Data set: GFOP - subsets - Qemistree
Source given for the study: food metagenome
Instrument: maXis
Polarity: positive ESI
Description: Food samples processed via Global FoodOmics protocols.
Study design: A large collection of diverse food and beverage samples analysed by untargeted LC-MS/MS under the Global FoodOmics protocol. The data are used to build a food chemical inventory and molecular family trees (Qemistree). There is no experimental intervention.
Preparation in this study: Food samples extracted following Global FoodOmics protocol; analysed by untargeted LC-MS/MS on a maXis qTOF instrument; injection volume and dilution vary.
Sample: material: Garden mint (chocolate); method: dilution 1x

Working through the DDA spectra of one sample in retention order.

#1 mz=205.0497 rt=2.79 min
picco 103.054: 50 C8H7+, picco 104.057: 4, picco 105.042: 6, picco 131.048: 100 C9H7O+, picco 132.051: 9, picco 159.044: 100 C10H7O2+, picco 160.046: 6
Interpretation: C11H9O4+; most likely C11H8O4 as [M+H]+. No structure assigned. Confidence 0.98.
Possible structures for C11H8O4 [M+H]+ (probability): 2-(2-oxochromen-8-yl)acetic acid, O=C(O)Cc1cccc2ccc(=O)oc12 (0.35); 2-(1-oxoisochromen-3-yl)acetic acid, O=C(O)Cc1cc2ccccc2c(=O)o1 (0.04); Spirodilactone, O=C1CCC2(O1)OC(=O)c1ccccc12 (0.03); other (0.58)

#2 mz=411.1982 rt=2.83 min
picco 203.052: 11 C6H12NaO6+, picco 231.136: 3 C13H20NaO2+, picco 353.157: 7, picco 354.165: 3, picco 409.147: 9, picco 411.200: 100 C19H32NaO8+ precursor
Interpretation: C19H32NaO8+; most likely C19H32O8 as [M+Na]+. No structure assigned. Confidence 0.97.
Possible structures for C19H32O8 [M+Na]+ (probability): CC(=O)CC(O)C1=C(C)CC(OC2OC(CO)C(O)C(O)C2O)CC1(C)C (in silico) (0.07); Rehmaionoside C, CC(=O)C=CC1(O)C(C)(C)CCCC1(C)OC1OC(CO)C(O)C(O)C1O (0.03); other (0.90)

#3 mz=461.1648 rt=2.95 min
picco 119.047: 3, picco 147.043: 100 C9H7O2+, picco 148.047: 11, picco 163.038: 19 C9H7O3+, picco 165.051: 3, picco 291.087: 3, picco 309.098: 4 C15H17O7+
Interpretation: C20H29O12+; most likely C20H28O12 as [M+H]+. No structure assigned. Confidence 0.99.
Possible structures for C20H28O12 [M+H]+ (probability): O=C(C=Cc1ccc(O)cc1)OCC1OC(OCC(O)C(O)C(O)CO)C(O)C(O)C1O (in silico) (0.21); other (0.79)

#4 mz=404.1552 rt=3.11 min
picco 85.029: 56 C4H5O2+, picco 87.009: 12, picco 97.028: 14 C5H5O2+, picco 99.045: 15, picco 103.050: 7, picco 105.019: 37 C3H5O4+, picco 109.027: 25 C6H5O2+, picco 121.065: 100 C8H9O+, picco 122.070: 9, picco 127.038: 84 C6H7O3+
picco 128.044: 9, picco 129.019: 9 C5H5O4+, picco 131.084: 15 C10H11+, picco 137.018: 7, picco 145.049: 39 C6H9O4+, picco 147.027: 11, picco 149.094: 20, picco 158.997: 12, picco 159.029: 50 C6H7O5+, picco 163.038: 10 C9H7O3+
picco 175.039: 10 C10H7O3+, picco 187.076: 10 C12H11O2+, picco 189.039: 8 C7H9O6+, picco 191.106: 16 C12H15O2+, picco 209.115: 19 C12H17O3+, picco 213.042: 21 C12H7NO3+•, picco 219.026: 10, picco 227.127: 19 C12H19O4+, picco 229.087: 7, picco 231.048: 37 C9H11O7+
picco 237.040: 17, picco 247.097: 8 C14H15O4+, picco 339.075: 36, picco 357.082: 33, picco 358.093: 11, picco 381.087: 9
Interpretation: Composition C17H26NO10+; not identified further. Confidence 0.99.

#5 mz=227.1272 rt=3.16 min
picco 79.055: 19, picco 85.065: 6 C5H9O+, picco 91.055: 28 C7H7+, picco 93.071: 27 C7H9+, picco 95.050: 10 C6H7O+, picco 105.045: 10, picco 105.070: 33 C8H9+, picco 107.049: 18 C7H7O+, picco 107.085: 56 C8H11+, picco 109.064: 7 C7H9O+
picco 115.054: 6 C9H7+, picco 116.062: 6, picco 117.069: 15 C9H9+, picco 119.060: 6, picco 119.085: 21 C9H11+, picco 121.064: 23 C8H9O+, picco 121.101: 27 C9H13+, picco 125.060: 6 C7H9O2+, picco 129.069: 16 C10H9+, picco 130.077: 10 C10H10+•
picco 131.085: 100 C10H11+, picco 132.088: 10, picco 135.079: 5, picco 135.116: 6 C10H15+, picco 137.059: 5, picco 137.095: 12 C9H13O+, picco 145.100: 35 C11H13+, picco 147.079: 15 C10H11O+, picco 149.095: 100 C10H13O+, picco 150.100: 11
picco 163.111: 20 C11H15O+, picco 165.091: 8 C10H13O2+, picco 167.106: 10 C10H15O2+, picco 173.095: 7 C12H13O+, picco 191.107: 16 C12H15O2+, picco 209.117: 6 C12H17O3+
Interpretation: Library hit: 12-hydroxyjasmonic acid; C12H18O4; [M+H]+; O=C(O)CC1CCC(=O)C1CC=CCCO. Co-elutes with 4, which gives this ion as a fragment: possibly formed in the source.

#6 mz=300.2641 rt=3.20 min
picco 128.106: 92 C7H14NO+, picco 129.111: 10, picco 142.122: 100 C8H16NO+, picco 143.125: 8, picco 156.138: 10 C9H18NO+, picco 199.179: 4 C11H23N2O+, picco 300.263: 41 C16H34N3O2+ precursor
Interpretation: C16H34N3O2+ fits the precursor and fragments; [M+H]+ of C16H33N3O2. Structure not assigned.

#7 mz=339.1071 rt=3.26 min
picco 117.032: 5 C8H5O+, picco 145.027: 70 C9H5O2+, picco 146.031: 4, picco 149.057: 14, picco 150.055: 6, picco 163.036: 5, picco 177.053: 100 C10H9O3+, picco 178.058: 15, picco 204.045: 4, picco 321.099: 4
Interpretation: Composition C16H19O8+; not identified further. Confidence 0.99.

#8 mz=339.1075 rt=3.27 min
picco 117.032: 12, picco 132.043: 3, picco 135.044: 7 C8H7O2+, picco 145.028: 66 C9H5O2+, picco 146.031: 7, picco 149.057: 9, picco 163.036: 5, picco 177.054: 100 C10H9O3+, picco 178.053: 4, picco 321.097: 3
Interpretation: Composition C16H19O8+; not identified further. Confidence 0.99.

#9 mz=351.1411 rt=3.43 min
picco 121.100: 1 C9H13+, picco 131.086: 5 C10H11+, picco 147.040: 1 C7H8NaO2+, picco 149.095: 23 C10H13O+, picco 150.102: 3, picco 189.087: 4 C10H14NaO2+, picco 203.052: 7 C6H12NaO6+, picco 204.055: 2, picco 265.091: 1, picco 351.141: 100 C16H24NaO7+ precursor
Interpretation: C16H24NaO7+; most likely C16H24O7 as [M+Na]+. No structure assigned. Confidence 0.98.

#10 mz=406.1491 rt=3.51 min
picco 81.035: 4, picco 97.029: 4, picco 106.028: 41 C6H4NO+, picco 107.035: 4, picco 109.028: 6 C6H5O2+, picco 121.064: 28 C8H9O+, picco 124.039: 100 C6H6NO2+, picco 125.042: 6, picco 127.041: 7, picco 133.102: 4
picco 250.069: 9 C12H12NO5+, picco 251.074: 4, picco 268.082: 49 C12H14NO6+, picco 269.084: 5, picco 283.109: 6, picco 406.150: 22 C20H24NO8+ precursor
Interpretation: C20H24NO8+; most likely C20H23NO8 as [M+H]+. No structure assigned. Confidence 0.95.
Possible structures for C20H23NO8 [M+H]+ (probability): O=C(OCC1OC(Oc2ccc(CCO)cc2)C(O)C(O)C1O)c1cccnc1 (in silico) (0.16); O=C(OCC1OC(OCCc2ccc(O)cc2)C(O)C(O)C1O)c1cccnc1 (in silico) (0.04); other (0.80)

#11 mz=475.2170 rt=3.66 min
picco 99.080: 4 C6H11O+, picco 107.086: 5 C8H11+, picco 125.096: 30 C8H13O+, picco 126.100: 3, picco 127.038: 6 C6H7O3+, picco 133.100: 5 C10H13+, picco 135.082: 5, picco 137.096: 5 C9H13O+, picco 149.095: 75 C10H13O+, picco 149.132: 7 C11H17+
picco 150.100: 10, picco 151.111: 17 C10H15O+, picco 153.089: 25 C9H13O2+, picco 154.095: 6, picco 155.107: 3, picco 159.030: 3, picco 163.149: 9, picco 165.128: 4, picco 173.132: 4 C13H17+, picco 177.053: 4 C10H9O3+
picco 191.143: 32 C13H19O+, picco 192.147: 4, picco 209.153: 100 C13H21O2+, picco 210.157: 14, picco 227.165: 6
Interpretation: Level 3: related to the [M+H]+ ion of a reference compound, CC(=O)CCC1=C(C)C(OC2OC(CO)C(O)C(O)C2O)C(O)CC1(C)C, with +C3H2O3 (+86.0004 Da). That gives C22H34O11 ([M+H]+). The scaffold is a hypothesis.

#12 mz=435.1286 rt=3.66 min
picco 85.029: 17 C4H5O2+, picco 129.051: 6, picco 134.059: 4, picco 135.045: 20 C8H7O2+, picco 153.018: 28 C7H5O4+, picco 163.039: 36 C9H7O3+, picco 164.035: 3, picco 165.017: 20 C8H5O4+, picco 177.016: 10 C9H5O4+, picco 177.052: 5
picco 179.032: 4, picco 183.030: 4, picco 187.041: 4, picco 191.034: 14 C10H7O4+, picco 194.997: 8, picco 195.029: 100 C9H7O5+, picco 195.062: 4, picco 196.032: 8, picco 203.036: 9, picco 217.047: 6
picco 219.028: 31 C11H7O5+, picco 220.033: 6, picco 221.045: 9 C11H9O5+, picco 245.045: 77 C13H9O5+, picco 246.044: 9, picco 263.055: 46 C13H11O6+, picco 264.058: 6, picco 281.066: 8 C13H13O7+, picco 289.070: 64 C15H13O6+, picco 290.074: 10
picco 301.070: 10 C16H13O6+, picco 313.068: 4 C17H13O6+, picco 331.083: 5, picco 339.086: 8 C19H15O6+, picco 355.084: 10, picco 381.097: 12 C21H17O7+
Interpretation: C21H23O10+; most likely C21H22O10 as [M+H]+. No structure assigned. Confidence 0.97.

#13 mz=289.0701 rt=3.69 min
picco 117.033: 4 C8H5O+, picco 123.044: 4 C7H7O2+, picco 135.044: 11 C8H7O2+, picco 145.028: 9 C9H5O2+, picco 153.018: 100 C7H5O4+, picco 154.021: 7, picco 163.039: 35 C9H7O3+, picco 289.069: 11 C15H13O6+ precursor
Interpretation: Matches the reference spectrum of Eriodictyol. Formula C15H12O6, ion [M+H]+, structure O=C1CC(c2ccc(O)c(O)c2)Oc2cc(O)cc(O)c21. The isomer O=C1c2cc(O)cc(O)c2OCC1c1ccc(O)c(O)c1 fits about as well. Co-elutes with 12, which gives this ion as a fragment: possibly formed in the source.

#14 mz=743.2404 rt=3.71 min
picco 85.028: 6 C4H5O2+, picco 111.044: 4, picco 129.054: 11 C6H9O3+, picco 147.065: 5 C6H11O4+, picco 153.019: 4, picco 195.030: 12, picco 219.028: 7 C11H7O5+, picco 245.045: 4, picco 263.055: 12 C13H11O6+, picco 281.064: 5 C13H13O7+
picco 289.070: 100 C15H13O6+, picco 290.074: 15, picco 301.068: 4 C16H13O6+, picco 313.069: 6 C17H13O6+, picco 331.080: 19 C17H15O7+, picco 355.081: 16 C19H15O7+, picco 381.098: 6 C21H17O7+, picco 399.109: 20 C21H19O8+, picco 400.111: 6, picco 417.119: 14 C21H21O9+
picco 418.120: 3, picco 435.127: 14 C21H23O10+, picco 451.123: 4
Interpretation: C33H43O19+; most likely C33H42O19 as [M+H]+. No structure assigned. Confidence 0.97.

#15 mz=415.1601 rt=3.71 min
picco 93.069: 11 C7H9+, picco 109.065: 20 C7H9O+, picco 121.101: 23 C9H13+, picco 122.102: 4, picco 127.039: 10 C6H7O3+, picco 131.085: 16 C10H11+, picco 145.026: 4, picco 149.063: 3, picco 149.096: 100 C10H13O+, picco 150.100: 13
picco 163.038: 34 C9H7O3+, picco 164.040: 3, picco 165.018: 5 C8H5O4+, picco 167.072: 4, picco 167.106: 97 C10H15O2+, picco 168.110: 15, picco 177.055: 6 C10H9O3+, picco 191.033: 4 C10H7O4+, picco 219.028: 8 C11H7O5+, picco 245.041: 7
picco 263.056: 5
Interpretation: Composition C19H27O10+; not identified further. Confidence 0.92.

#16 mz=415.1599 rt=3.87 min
picco 109.064: 4, picco 121.101: 9 C9H13+, picco 127.039: 4, picco 131.085: 17 C10H11+, picco 145.028: 20 C9H5O2+, picco 147.044: 16 C9H7O2+, picco 149.060: 7 C9H9O2+, picco 149.096: 100 C10H13O+, picco 150.098: 13, picco 151.111: 8 C10H15O+
picco 167.106: 70 C10H15O2+, picco 168.110: 10, picco 177.054: 50 C10H9O3+, picco 178.058: 7, picco 195.064: 3
Interpretation: Composition C19H27O10+; not identified further. Confidence 0.92.

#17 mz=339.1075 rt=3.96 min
picco 117.033: 12 C8H5O+, picco 145.028: 58 C9H5O2+, picco 146.031: 7, picco 149.059: 15 C9H9O2+, picco 177.055: 100 C10H9O3+, picco 178.059: 8, picco 271.060: 3
Interpretation: Composition C16H19O8+; not identified further. Confidence 0.99.

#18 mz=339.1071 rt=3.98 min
picco 97.029: 4 C5H5O2+, picco 117.034: 12 C8H5O+, picco 132.102: 4, picco 133.064: 4 C9H9O+, picco 137.058: 4, picco 145.027: 58 C9H5O2+, picco 145.098: 5, picco 146.030: 7, picco 149.058: 10 C9H9O2+, picco 149.094: 5
picco 177.053: 100 C10H9O3+, picco 178.060: 11, picco 209.108: 4, picco 220.084: 4, picco 247.065: 4, picco 271.056: 8, picco 276.083: 4, picco 293.044: 4
Interpretation: Composition C16H19O8+; not identified further. Confidence 0.99.
